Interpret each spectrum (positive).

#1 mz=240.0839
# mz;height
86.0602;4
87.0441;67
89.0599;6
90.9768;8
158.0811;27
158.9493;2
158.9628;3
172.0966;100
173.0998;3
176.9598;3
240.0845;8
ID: Composition C9H15NNaO5+; not identified further. Another ion of the same compound would help confirm this. RT 8.6 min.
Peak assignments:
240.0845: precursor
172.0966: C8H14NO3+
158.0811: C7H12NO3+
89.0599: C4H9O2+
87.0441: C4H7O2+

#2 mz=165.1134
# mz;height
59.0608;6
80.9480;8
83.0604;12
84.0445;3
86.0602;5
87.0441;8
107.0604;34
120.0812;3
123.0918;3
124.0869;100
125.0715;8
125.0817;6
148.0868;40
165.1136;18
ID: Composition C8H13N4+; not identified further. RT 8.8 min.
Peak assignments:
165.1136: precursor
148.0868: C8H10N3+
125.0817: C5H9N4+
124.0869: C6H10N3+
107.0604: C6H7N2+
83.0604: C4H7N2+
59.0608: C2H7N2+

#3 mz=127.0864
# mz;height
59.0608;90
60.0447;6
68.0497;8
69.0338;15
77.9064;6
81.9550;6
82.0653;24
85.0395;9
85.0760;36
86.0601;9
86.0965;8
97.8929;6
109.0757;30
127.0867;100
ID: Ion C6H11N2O+, likely [M+H]+ of C6H10N2O; structure open. RT 8.8 min.
Candidates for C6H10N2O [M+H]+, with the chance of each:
2,4-dimethyl-4,5-dihydro-1H-pyrimidin-6-one, CC1=NC(C)CC(=O)N1 (0.09)
2,5-dimethyl-4,5-dihydro-1H-pyrimidin-6-one, CC1=NCC(C)C(=O)N1 (0.05)
other (0.86)
Peak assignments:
127.0867: precursor
109.0757: C6H9N2+
86.0601: C4H8NO+
85.0760: C4H9N2+
85.0395: C3H5N2O+
82.0653: C5H8N+
69.0338: C4H5O+
68.0497: C4H6N+
60.0447: C2H6NO+
59.0608: C2H7N2+

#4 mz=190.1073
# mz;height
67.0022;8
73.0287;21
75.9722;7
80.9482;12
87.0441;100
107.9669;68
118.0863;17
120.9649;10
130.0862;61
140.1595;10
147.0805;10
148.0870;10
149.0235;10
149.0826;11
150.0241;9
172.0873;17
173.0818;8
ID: Composition C8H16NO4+; not identified further. RT 9.0 min.
Peak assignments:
173.0818: C8H13O4+
130.0862: C6H12NO2+
118.0863: C5H12NO2+
87.0441: C4H7O2+
73.0287: C3H5O2+
67.0022: H3O4+

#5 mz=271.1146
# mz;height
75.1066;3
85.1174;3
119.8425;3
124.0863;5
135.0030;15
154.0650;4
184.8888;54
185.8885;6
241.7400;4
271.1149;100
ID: Unknown. RT 9.1 min.

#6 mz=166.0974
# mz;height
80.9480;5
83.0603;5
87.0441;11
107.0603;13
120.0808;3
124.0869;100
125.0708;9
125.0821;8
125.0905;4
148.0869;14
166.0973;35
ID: Ion C8H12N3O+, likely [M+H]+ of C8H11N3O; structure open. RT 9.2 min.
Peak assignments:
166.0973: precursor
148.0869: C8H10N3+
125.0708: C6H9N2O+
124.0869: C6H10N3+
107.0603: C6H7N2+
83.0603: C4H7N2+

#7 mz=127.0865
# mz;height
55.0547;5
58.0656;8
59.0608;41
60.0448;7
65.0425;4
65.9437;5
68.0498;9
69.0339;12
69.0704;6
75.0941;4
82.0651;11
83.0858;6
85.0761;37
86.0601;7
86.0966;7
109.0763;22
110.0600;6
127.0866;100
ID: Ion C6H11N2O+, likely [M+H]+ of C6H10N2O; structure open. RT 9.2 min.
Candidates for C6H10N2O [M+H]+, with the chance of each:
2,4-dimethyl-4,5-dihydro-1H-pyrimidin-6-one, CC1=NC(C)CC(=O)N1 (0.09)
2,5-dimethyl-4,5-dihydro-1H-pyrimidin-6-one, CC1=NCC(C)C(=O)N1 (0.05)
other (0.86)
Peak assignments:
127.0866: precursor
110.0600: C6H8NO+
109.0763: C6H9N2+
86.0601: C4H8NO+
85.0761: C4H9N2+
82.0651: C5H8N+
69.0704: C5H9+
69.0339: C4H5O+
68.0498: C4H6N+
60.0448: C2H6NO+
59.0608: C2H7N2+
58.0656: C3H8N+
55.0547: C4H7+

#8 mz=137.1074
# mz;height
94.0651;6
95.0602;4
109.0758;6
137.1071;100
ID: Ion C8H13N2+, likely [M+H]+ of C8H12N2; structure open. RT 9.3 min.
Candidates, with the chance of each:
betahistine, CNCCc1ccccn1 as [M+H]+ (0.34)
N-(2-ethyl-1H-pyrrol-3-yl)ethanimine, CC=Nc1cc[nH]c1CC as [M+H]+ (0.04)
Milameline, CON=CC1=CCCN(C)C1 as [M+H-H2O]+ (0.04)
other (0.58)
Peak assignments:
137.1071: precursor
109.0758: C6H9N2+
95.0602: C5H7N2+
94.0651: C6H8N+

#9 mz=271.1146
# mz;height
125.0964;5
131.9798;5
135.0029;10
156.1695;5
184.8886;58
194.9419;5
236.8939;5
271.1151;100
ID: Unassigned. RT 9.3 min.

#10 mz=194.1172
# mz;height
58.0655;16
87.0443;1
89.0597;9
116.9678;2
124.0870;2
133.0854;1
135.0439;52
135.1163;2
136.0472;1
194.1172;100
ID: Composition C11H16NO2+; not identified further. RT 9.4 min.
Candidates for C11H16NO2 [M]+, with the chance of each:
(4-carboxyphenyl)methyl-trimethylazanium, C[N+](C)(C)Cc1ccc(C(=O)O)cc1 (0.15)
other (0.85)
Peak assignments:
194.1172: precursor
135.0439: C8H7O2+
58.0655: C3H8N+

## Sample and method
Source: Mus musculus
Acquired on: Q Exactive
Preparation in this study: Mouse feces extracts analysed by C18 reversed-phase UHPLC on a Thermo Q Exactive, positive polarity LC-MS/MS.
Material: feces
Genotype: Fpr1 knockout
Medium: normal chow diet
Dataset: SEED - Fpr1
Keywords: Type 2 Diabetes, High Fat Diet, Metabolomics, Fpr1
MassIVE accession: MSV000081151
